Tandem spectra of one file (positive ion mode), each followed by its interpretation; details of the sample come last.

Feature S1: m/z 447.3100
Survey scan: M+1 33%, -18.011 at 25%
71.086 (rel. 5) "C5H11+"
85.101 (rel. 6) "C6H13+"
119.914 (rel. 3)
145.050 (rel. 3)
149.023 (rel. 10) "C8H5O3+"
159.117 (rel. 4)
167.034 (rel. 5) "C8H7O4+"
198.109 (rel. 3)
202.078 (rel. 8)
213.164 (rel. 3)
227.179 (rel. 5) "C17H23+"
241.195 (rel. 4)
255.212 (rel. 3)
278.753 (rel. 3)
280.236 (rel. 3)
305.677 (rel. 3)
353.248 (rel. 5) "C24H33O2+ (C3H10O3 lost)"
383.294 (rel. 7) "C26H39O2+ (CH2O2 + H2O lost)"
429.301 (rel. 100) "C27H41O4+ (H2O lost)"
430.304 (rel. 22)
447.311 (rel. 29) "precursor"
What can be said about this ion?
Ion formula C27H43O5+; adduct and structure open. Estimated probability 0.97. RT = 17.2 min CE 25.

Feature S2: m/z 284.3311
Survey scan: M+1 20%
60.081 (rel. 3) "C3H10N+"
74.967 (rel. 1)
202.078 (rel. 1)
284.331 (rel. 100) "precursor"
Identity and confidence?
Ion formula C19H42N+; adduct and structure open. Class: Organonitrogen compounds. Estimated probability 1.00. RT = 17.8 min CE 25.

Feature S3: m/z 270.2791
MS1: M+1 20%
69.070 (rel. 3) "C5H9+"
71.086 (rel. 3) "C5H11+"
75.063 (rel. 3)
89.082 (rel. 3)
95.086 (rel. 8) "C7H11+"
97.101 (rel. 3) "C7H13+"
149.077 (rel. 3)
202.078 (rel. 8)
204.764 (rel. 3)
235.147 (rel. 4)
252.269 (rel. 18) "C17H34N+ (H2O lost)"
253.158 (rel. 3)
253.271 (rel. 5)
270.279 (rel. 100) "precursor"
Which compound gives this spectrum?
Ion formula C17H36NO+; adduct and structure open. Estimated probability 0.99. RT = 16.8 min CE 25.

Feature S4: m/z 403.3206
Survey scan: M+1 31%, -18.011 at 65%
95.085 (rel. 6) "C7H11+"
107.086 (rel. 5) "C8H11+"
129.091 (rel. 15) "C7H13O2+"
145.101 (rel. 6) "C11H13+"
147.117 (rel. 4) "C11H15+"
159.117 (rel. 5) "C12H15+"
202.078 (rel. 10)
213.163 (rel. 5) "C16H21+"
215.179 (rel. 5) "C16H23+"
227.180 (rel. 6) "C17H23+"
239.179 (rel. 6)
241.196 (rel. 6) "C18H25+"
253.195 (rel. 11)
255.211 (rel. 6) "C19H27+"
257.191 (rel. 8) "C18H25O+"
323.274 (rel. 5) "C24H35+ (C2H8O3 lost)"
349.288 (rel. 14) "C26H37+ (3 H2O lost)"
350.293 (rel. 5)
367.300 (rel. 15) "C26H39O+ (2 H2O lost)"
385.311 (rel. 100) "C26H41O2+ (H2O lost)"
386.315 (rel. 22)
403.321 (rel. 34) "precursor"
Best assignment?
Ion formula C26H43O3+; adduct and structure open. Class: Steroids and steroid derivatives. Estimated probability 1.00. RT = 17.3 min CE 25.

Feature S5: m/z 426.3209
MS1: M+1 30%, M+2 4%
101.060 (rel. 2)
129.055 (rel. 2)
167.056 (rel. 2)
213.164 (rel. 2) "C16H21+"
245.154 (rel. 4)
319.242 (rel. 3)
337.252 (rel. 6) "C24H33O+ (H11NO4 lost)"
355.263 (rel. 100) "C24H35O2+ (H9NO3 lost)"
356.266 (rel. 19)
373.273 (rel. 45) "C24H37O3+ (2 H2O + NH3 lost)"
374.277 (rel. 9)
391.284 (rel. 3) "C24H39O4+ (H2O + NH3 lost)"
426.321 (rel. 7) "precursor"
What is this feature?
Putatively cholic acid (C24H40O5, [M+NH4]+): C1(O)CCC2(C)C(C1)CC(O)C1C2CC(O)C2(C)C(C(C)CCC(=O)O)CCC12. Class: Steroids and steroid derivatives. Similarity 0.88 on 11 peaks. RT = 17.7 min CE 25.

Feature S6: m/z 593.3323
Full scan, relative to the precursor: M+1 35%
124.076 (rel. 3)
180.102 (rel. 66) "C10H14NO2+"
181.105 (rel. 5)
303.170 (rel. 100) "C17H23N2O3+"
304.174 (rel. 16)
343.165 (rel. 5) "C19H23N2O4+"
344.172 (rel. 5)
355.070 (rel. 2)
468.249 (rel. 21) "C26H34N3O5+"
469.252 (rel. 6)
593.332 (rel. 13) "precursor"
What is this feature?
Ion C33H45N4O6+, likely [M+H]+ of C33H44N4O6; structure open. Class: Tetrapyrroles and derivatives. Estimated probability 0.98. RT = 18.2 min CE 25.
Chance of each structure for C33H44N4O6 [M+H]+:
Urobilinogen, CCC1=C(C)C(Cc2[nH]c(Cc3[nH]c(CC4NC(=O)C(C)=C4CC)c(C)c3CCC(=O)O)c(CCC(=O)O)c2C)NC1=O (47%)
CCC1=C(C)C(Cc2[nH]c(Cc3[nH]c(CC4NC(=O)C(CC)=C4C)c(C)c3CCC(=O)O)c(CCC(=O)O)c2C)NC1=O (14%)
other (39%)

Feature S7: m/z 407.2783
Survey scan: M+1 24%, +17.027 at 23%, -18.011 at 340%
199.148 (rel. 3) "C15H19+"
213.164 (rel. 6) "C16H21+"
227.143 (rel. 3)
231.174 (rel. 4) "C16H23O+"
243.138 (rel. 20)
245.154 (rel. 7) "C16H21O2+"
253.159 (rel. 4)
271.169 (rel. 9)
285.185 (rel. 3)
307.242 (rel. 23) "C23H31+"
308.245 (rel. 4)
317.226 (rel. 6) "C24H29+ (H10O5 lost)"
325.252 (rel. 4) "C23H33O+ (CH6O4 lost)"
335.237 (rel. 23) "C24H31O+ (H8O4 lost)"
336.241 (rel. 4)
353.247 (rel. 100) "C24H33O2+ (3 H2O lost)"
354.251 (rel. 16)
371.258 (rel. 36) "C24H35O3+ (2 H2O lost)"
372.261 (rel. 6)
389.269 (rel. 34) "C24H37O4+ (H2O lost)"
390.272 (rel. 6)
407.279 (rel. 10) "precursor"
What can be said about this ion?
Level 3: C24H38O5 | [M+H]+ | 3-alpha-7-beta-12-keto or isomer | CC(CCC(=O)O)C1CCC2C3C(O)CC4CC(O)CCC4(C)C3CC(=O)C12C Alternative with the same formula: 7-Ketodeoxycholic acid (CC(CCC(=O)O)C1CCC2C3C(=O)CC4CC(O)CCC4(C)C3CC(O)C12C). Belongs to Lipids and lipid-like molecules > Steroids and steroid derivatives. RT = 16.8 min CE 25.

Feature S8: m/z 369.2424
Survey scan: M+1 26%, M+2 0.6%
122.027 (rel. 2)
157.101 (rel. 6) "C12H13+"
169.101 (rel. 2)
209.132 (rel. 6) "C16H17+"
223.148 (rel. 3) "C17H19+"
225.127 (rel. 2)
227.143 (rel. 8) "C16H19O+"
241.158 (rel. 3) "C17H21O+"
243.138 (rel. 5) "C16H19O2+"
259.169 (rel. 2)
263.179 (rel. 2)
275.179 (rel. 4) "C21H23+ (C3H10O3 lost)"
281.190 (rel. 8) "C20H25O+ (C4H8O2 lost)"
291.174 (rel. 2)
293.190 (rel. 6) "C21H25O+ (C3H8O2 lost)"
315.211 (rel. 3) "C24H27+ (3 H2O lost)"
323.237 (rel. 3) "C23H31O+ (CH2O2 lost)"
333.221 (rel. 19) "C24H29O+ (2 H2O lost)"
334.225 (rel. 3)
351.232 (rel. 57) "C24H31O2+ (H2O lost)"
352.235 (rel. 10)
369.242 (rel. 100) "precursor"
Best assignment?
Ion formula C24H33O3+; adduct and structure open. Class: Steroids and steroid derivatives. Possibly formed in the source. Estimated probability 1.00. RT = 16.9 min CE 25.

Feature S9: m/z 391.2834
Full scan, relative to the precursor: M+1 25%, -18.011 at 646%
145.101 (rel. 2) "C11H13+"
149.023 (rel. 13) "C8H5O3+"
159.117 (rel. 4) "C12H15+"
161.132 (rel. 3) "C12H17+"
167.034 (rel. 2)
207.138 (rel. 2) "C13H19O2+"
213.164 (rel. 9) "C16H21+"
227.179 (rel. 2) "C17H23+"
241.195 (rel. 3) "C18H25+"
245.154 (rel. 4) "C16H21O2+"
247.169 (rel. 2) "C16H23O2+"
259.169 (rel. 2) "C17H23O2+"
309.257 (rel. 2) "C23H33+ (CH6O4 lost)"
319.242 (rel. 3) "C24H31+ (H8O4 lost)"
337.252 (rel. 8) "C24H33O+ (3 H2O lost)"
355.263 (rel. 100) "C24H35O2+ (2 H2O lost)"
356.266 (rel. 17)
373.273 (rel. 15) "C24H37O3+ (H2O lost)"
374.277 (rel. 3)
391.284 (rel. 4) "precursor"
Identity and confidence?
cholic acid, C24H40O5, [M+H-H2O]+, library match (level 2). SMILES CC(CCC(=O)O)C1CCC2C3C(O)CC4CC(O)CCC4(C)C3CC(O)C12C Isomers are not excluded. Class: Steroids and steroid derivatives. RT = 17.7 min CE 25.

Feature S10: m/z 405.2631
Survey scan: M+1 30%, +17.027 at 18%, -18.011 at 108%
197.132 (rel. 4) "C15H17+"
199.148 (rel. 3) "C15H19+"
209.133 (rel. 5)
223.148 (rel. 4)
227.143 (rel. 3)
229.159 (rel. 8)
243.138 (rel. 33) "C16H19O2+"
244.141 (rel. 3)
269.153 (rel. 6)
299.200 (rel. 2)
305.226 (rel. 9) "C23H29+"
323.237 (rel. 17) "C23H31O+ (CH6O4 lost)"
324.240 (rel. 3)
333.221 (rel. 10) "C24H29O+ (H8O4 lost)"
334.225 (rel. 2)
351.232 (rel. 40) "C24H31O2+ (3 H2O lost)"
352.235 (rel. 7)
369.242 (rel. 100) "C24H33O3+ (2 H2O lost)"
370.246 (rel. 16)
387.253 (rel. 39) "C24H35O4+ (H2O lost)"
388.256 (rel. 7)
405.263 (rel. 6) "precursor"
Best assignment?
Tentative: 3a-7,12-diketo-cholanic-acid (C24H36O5, [M+H]+), CC(CCC(=O)O)C1CCC2C3C(=O)CC4CC(O)CCC4(C)C3CC(=O)C12C, or a close isomer. (Lipids and lipid-like molecules > Steroids and steroid derivatives). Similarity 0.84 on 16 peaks. RT = 16.9 min CE 25.

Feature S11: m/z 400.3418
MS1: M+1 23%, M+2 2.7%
85.028 (rel. 51) "C4H5O2+"
86.032 (rel. 1)
144.102 (rel. 2) "C7H14NO2+"
239.237 (rel. 3) "C16H31O+"
341.269 (rel. 9) "C20H37O4+ (C3H9N lost)"
342.272 (rel. 1)
400.342 (rel. 100) "precursor"
Best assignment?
Level 3: CAR 16:0 | C23H45NO4 | [M+H]+. RT = 18.0 min CE 25.

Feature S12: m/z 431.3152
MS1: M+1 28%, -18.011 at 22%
93.070 (rel. 2)
99.089 (rel. 2)
113.096 (rel. 4)
129.056 (rel. 2)
133.086 (rel. 3)
145.101 (rel. 4) "C11H13+"
159.117 (rel. 4) "C12H15+"
202.078 (rel. 5)
213.164 (rel. 5) "C16H21+"
214.967 (rel. 2)
227.180 (rel. 5) "C17H23+"
241.195 (rel. 4) "C18H25+"
253.195 (rel. 8) "C19H25+"
255.211 (rel. 4)
305.210 (rel. 3)
367.300 (rel. 9) "C26H39O+ (CH2O2 + H2O lost)"
395.295 (rel. 6) "C27H39O2+ (2 H2O lost)"
413.305 (rel. 100) "C27H41O3+ (H2O lost)"
414.308 (rel. 27)
415.254 (rel. 3)
431.315 (rel. 30) "precursor"
What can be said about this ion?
Ion formula C27H43O4+; adduct and structure open. Class: Steroids and steroid derivatives. Estimated probability 0.98. RT = 18.6 min CE 25.

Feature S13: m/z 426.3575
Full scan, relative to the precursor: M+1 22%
71.086 (rel. 6) "C5H11+"
85.028 (rel. 39) "C4H5O2+"
85.101 (rel. 6) "C6H13+"
89.959 (rel. 2)
101.060 (rel. 5) "C5H9O2+"
111.044 (rel. 7) "C6H7O2+"
129.055 (rel. 11) "C6H9O3+"
147.065 (rel. 8) "C6H11O4+"
149.045 (rel. 8)
150.939 (rel. 2)
167.055 (rel. 11)
202.078 (rel. 4)
208.920 (rel. 1)
244.901 (rel. 1)
265.252 (rel. 2) "C18H33O+"
269.211 (rel. 8) "C16H29O3+"
355.263 (rel. 5)
356.268 (rel. 1)
367.284 (rel. 5) "C22H39O4+ (C3H9N lost)"
373.273 (rel. 3)
386.239 (rel. 1)
426.357 (rel. 100) "precursor"
What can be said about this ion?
acylcarnitine; CAR 18:1; C25H47NO4; [M+H]+. The chain is known only by its carbons and double bonds. RT = 18.3 min CE 25.

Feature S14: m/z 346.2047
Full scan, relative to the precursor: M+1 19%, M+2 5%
67.054 (rel. 21) "C5H7+"
81.070 (rel. 33) "C6H9+"
95.086 (rel. 47) "C7H11+"
107.086 (rel. 20) "C8H11+"
109.101 (rel. 48) "C8H13+"
119.085 (rel. 21) "C9H11+"
123.116 (rel. 32) "C9H15+"
133.101 (rel. 19) "C10H13+"
165.163 (rel. 100) "C12H21+"
179.868 (rel. 18)
189.164 (rel. 76) "C14H21+"
202.078 (rel. 53)
207.174 (rel. 59) "C14H23O+"
265.198 (rel. 18)
323.765 (rel. 19)
327.902 (rel. 17)
346.205 (rel. 66) "precursor"
What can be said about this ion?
Ion formula C17H32NO4S+; adduct and structure open. Estimated probability 0.97. RT = 17.0 min CE 25.

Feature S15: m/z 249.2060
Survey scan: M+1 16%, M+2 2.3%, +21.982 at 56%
57.070 (rel. 12) "C4H9+"
59.049 (rel. 100) "C3H7O+"
68.024 (rel. 6)
87.899 (rel. 5)
101.916 (rel. 6)
115.112 (rel. 8) "C7H15O+"
139.823 (rel. 5)
189.006 (rel. 5)
202.078 (rel. 14)
What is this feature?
Ion C13H29O4+, likely [M+H]+ of C13H28O4; structure open. Class: Organooxygen compounds. Estimated probability 0.96. RT = 18.0 min CE 25.
Chance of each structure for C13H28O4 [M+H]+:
Tri(propylene glycol) butyl ether, CCCCOCC(C)OCC(C)OCC(C)O (11%)
2-[2-(2-butoxypropoxy)propoxy]propan-1-ol, CCCCOC(C)COC(C)COC(C)CO (4%)
3-[3-(3-butoxypropoxy)propoxy]propan-1-ol, CCCCOCCCOCCCOCCCO (3%)
other (82%)

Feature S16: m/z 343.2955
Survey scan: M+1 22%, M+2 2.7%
202.078 (rel. 2)
240.232 (rel. 100) "C15H30NO+"
241.235 (rel. 12)
301.294 (rel. 3)
343.296 (rel. 4) "precursor"
Which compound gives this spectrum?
Ion formula C19H39N2O3+; adduct and structure open. Class: Carboxylic acids and derivatives. Estimated probability 1.00. RT = 17.1 min CE 25.

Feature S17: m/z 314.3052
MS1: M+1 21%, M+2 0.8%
60.045 (rel. 6) "C2H6NO+"
71.086 (rel. 2) "C5H11+"
75.900 (rel. 1)
81.070 (rel. 2) "C6H9+"
83.086 (rel. 3) "C6H11+"
91.054 (rel. 3) "C7H7+"
95.086 (rel. 4) "C7H11+"
109.101 (rel. 1) "C8H13+"
123.117 (rel. 1) "C9H15+"
130.056 (rel. 2)
176.049 (rel. 2)
202.078 (rel. 3)
254.285 (rel. 1) "C17H36N+ (C2H4O2 lost)"
266.286 (rel. 2)
268.300 (rel. 7) "C18H38N+ (CH2O2 lost)"
278.284 (rel. 3) "C19H36N+ (2 H2O lost)"
284.295 (rel. 26) "C18H38NO+ (CH2O lost)"
285.298 (rel. 4)
296.295 (rel. 22) "C19H38NO+ (H2O lost)"
297.298 (rel. 3)
314.305 (rel. 100) "precursor"
What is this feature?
Ion formula C19H40NO2+; adduct and structure open. Estimated probability 1.00. RT = 17.5 min CE 25.
Chance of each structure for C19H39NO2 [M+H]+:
2-amino-1-hydroxynonadecan-3-one, CCCCCCCCCCCCCCCCC(=O)C(N)CO (20%)
other (80%)

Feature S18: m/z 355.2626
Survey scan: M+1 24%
105.070 (rel. 3) "C8H9+"
107.086 (rel. 4) "C8H11+"
119.086 (rel. 3) "C9H11+"
133.101 (rel. 3) "C10H13+"
145.101 (rel. 4) "C11H13+"
147.117 (rel. 5) "C11H15+"
159.117 (rel. 5) "C12H15+"
161.133 (rel. 3) "C12H17+"
185.132 (rel. 3) "C14H17+"
199.148 (rel. 4) "C15H19+"
211.148 (rel. 3) "C16H19+"
213.164 (rel. 7) "C16H21+"
227.143 (rel. 3) "C16H19O+"
227.179 (rel. 4) "C17H23+"
241.195 (rel. 3) "C18H25+"
245.153 (rel. 5) "C16H21O2+"
247.169 (rel. 3) "C16H23O2+"
259.169 (rel. 4) "C17H23O2+ (C7H12 lost)"
261.185 (rel. 3) "C17H25O2+ (C7H10 lost)"
319.241 (rel. 3) "C24H31+ (2 H2O lost)"
337.252 (rel. 4) "C24H33O+ (H2O lost)"
355.262 (rel. 100) "precursor"
Annotation?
Ion formula C24H35O2+; adduct and structure open. Class: Steroids and steroid derivatives. Estimated probability 1.00. RT = 17.7 min CE 25.

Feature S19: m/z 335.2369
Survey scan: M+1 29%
95.086 (rel. 5) "C7H11+"
119.085 (rel. 4) "C9H11+"
183.117 (rel. 4) "C14H15+"
197.133 (rel. 4) "C15H17+"
199.148 (rel. 5) "C15H19+"
202.078 (rel. 4)
209.133 (rel. 71) "C16H17+"
210.136 (rel. 9)
223.148 (rel. 4) "C17H19+"
225.164 (rel. 6) "C17H21+"
227.143 (rel. 59) "C16H19O+"
228.146 (rel. 8)
235.148 (rel. 10) "C18H19+"
249.163 (rel. 4)
253.159 (rel. 15) "C18H21O+ (C6H10 lost)"
261.164 (rel. 4) "C20H21+ (C4H10O lost)"
263.179 (rel. 6) "C20H23+ (C4H8O lost)"
279.174 (rel. 4) "C20H23O+ (C4H8 lost)"
291.211 (rel. 10) "C22H27+ (C2H4O lost)"
317.226 (rel. 62) "C24H29+ (H2O lost)"
318.230 (rel. 12)
335.237 (rel. 100) "precursor"
Annotation?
Tentative composition C24H31O+. Possibly formed in the source. Estimated probability 0.85. RT = 16.8 min CE 25.

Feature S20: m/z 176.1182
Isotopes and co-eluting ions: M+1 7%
60.932 (rel. 3)
87.928 (rel. 3)
120.056 (rel. 100) "C6H6N3+ (C4H8 lost)"
134.071 (rel. 11) "C7H8N3+ (C3H6 lost)"
136.021 (rel. 19)
140.915 (rel. 3)
145.946 (rel. 3)
156.962 (rel. 3)
176.118 (rel. 79) "precursor"
Identity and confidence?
Ion formula C10H14N3+; adduct and structure open. Estimated probability 1.00. RT = 17.6 min CE 25.

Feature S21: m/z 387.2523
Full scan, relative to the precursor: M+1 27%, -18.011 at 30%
129.055 (rel. 3)
147.065 (rel. 3)
157.101 (rel. 3)
209.133 (rel. 4) "C16H17+"
225.127 (rel. 3)
227.143 (rel. 5)
243.138 (rel. 4)
245.154 (rel. 3)
259.169 (rel. 3)
275.179 (rel. 3) "C21H23+"
281.190 (rel. 4)
293.190 (rel. 4) "C21H25O+ (C3H10O3 lost)"
315.211 (rel. 3) "C24H27+ (H8O4 lost)"
323.237 (rel. 4) "C23H31O+ (CH2O2 + H2O lost)"
333.221 (rel. 16) "C24H29O+ (3 H2O lost)"
334.225 (rel. 3)
341.248 (rel. 4)
351.232 (rel. 55) "C24H31O2+ (2 H2O lost)"
352.235 (rel. 9)
369.242 (rel. 100) "C24H33O3+ (H2O lost)"
370.246 (rel. 19)
387.253 (rel. 29) "precursor"
What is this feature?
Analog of 17-phenyl trinor-13,14-dihydro Prostaglandin A2 (O=C(O)CCCC=CCC1C(=O)C=CC1CCC(O)CCc1ccccc1); mass difference +16.0313, +CH4. So [M+H]+ of C24H34O4. The link is tentative. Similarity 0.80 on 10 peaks. RT = 16.9 min CE 25.

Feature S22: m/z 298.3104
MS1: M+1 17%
83.115 (rel. 3)
85.063 (rel. 3)
95.086 (rel. 6) "C7H11+"
109.101 (rel. 4) "C8H13+"
202.078 (rel. 8)
280.300 (rel. 17) "C19H38N+ (H2O lost)"
298.310 (rel. 100) "precursor"
What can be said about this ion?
Ion C19H40NO+, likely [M+H]+ of C19H39NO; structure open. Estimated probability 0.91. RT = 17.9 min CE 25.

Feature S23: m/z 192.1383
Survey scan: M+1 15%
57.070 (rel. 5) "C4H9+"
59.049 (rel. 29) "C3H7O+"
60.053 (rel. 3)
72.045 (rel. 4) "C3H6NO+"
100.076 (rel. 9) "C5H10NO+ (C7H8 lost)"
108.904 (rel. 10)
109.065 (rel. 6) "C7H9O+ (C5H9N lost)"
119.049 (rel. 100) "C8H7O+ (C4H11N lost)"
146.974 (rel. 2)
149.931 (rel. 3)
192.138 (rel. 81) "precursor"
What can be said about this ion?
Ion formula C12H18NO+; adduct and structure open. Class: Benzene and substituted derivatives. Estimated probability 1.00. RT = 17.3 min CE 25.

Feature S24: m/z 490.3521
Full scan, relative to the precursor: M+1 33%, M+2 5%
79.054 (rel. 1) "C6H7+"
81.070 (rel. 2) "C6H9+"
85.028 (rel. 20) "C4H5O2+"
91.054 (rel. 1) "C7H7+"
93.070 (rel. 2) "C7H9+"
95.086 (rel. 2) "C7H11+"
105.070 (rel. 1) "C8H9+"
107.085 (rel. 2) "C8H11+"
109.101 (rel. 1) "C8H13+"
119.086 (rel. 2) "C9H11+"
121.101 (rel. 1) "C9H13+"
123.117 (rel. 1) "C9H15+"
131.085 (rel. 1) "C10H11+"
133.101 (rel. 2) "C10H13+"
144.102 (rel. 2) "C7H14NO2+"
145.049 (rel. 3) "C6H9O4+"
161.133 (rel. 2) "C12H17+"
187.148 (rel. 1) "C14H19+"
202.078 (rel. 2)
300.290 (rel. 4) "C18H38NO2+"
468.147 (rel. 1)
490.352 (rel. 100) "precursor"
Annotation?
Ion formula C29H48NO5+; adduct and structure open. Class: Fatty Acyls. Estimated probability 1.00. RT = 17.0 min CE 25.

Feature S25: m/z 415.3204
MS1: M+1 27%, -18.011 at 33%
81.070 (rel. 17) "C6H9+"
89.060 (rel. 15)
109.101 (rel. 68) "C8H13+"
127.112 (rel. 14) "C8H15O+"
133.086 (rel. 18)
145.101 (rel. 22) "C11H13+"
150.935 (rel. 16)
161.131 (rel. 13) "C12H17+"
169.101 (rel. 16) "C13H13+"
202.078 (rel. 32)
251.179 (rel. 30)
253.195 (rel. 37) "C19H25+"
279.211 (rel. 31)
287.200 (rel. 20) "C19H27O2+"
292.092 (rel. 15)
297.222 (rel. 40) "C21H29O+"
361.290 (rel. 43) "C27H37+ (3 H2O lost)"
379.300 (rel. 100) "C27H39O+ (2 H2O lost)"
380.304 (rel. 26)
397.311 (rel. 75) "C27H41O2+ (H2O lost)"
398.314 (rel. 17)
415.321 (rel. 66) "precursor"
Identity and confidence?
Ion formula C27H43O3+; adduct and structure open. Estimated probability 0.94. RT = 17.0 min CE 25.

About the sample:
Species: Homo sapiens
Acquired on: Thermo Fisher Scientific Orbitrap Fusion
Clinical group: maternal vitamin D sufficient (25-D >45 ng/mL)
Extract: methanol
Material: infant stool
Sample metadata: sample source: Infant Stool MS Ionization; vitamin d status: High; chromatography: Reversed phase; Phenomenex Luna C18 (100 mm x 1 mm, 3-micron, 100 angstrom Pore)
Study: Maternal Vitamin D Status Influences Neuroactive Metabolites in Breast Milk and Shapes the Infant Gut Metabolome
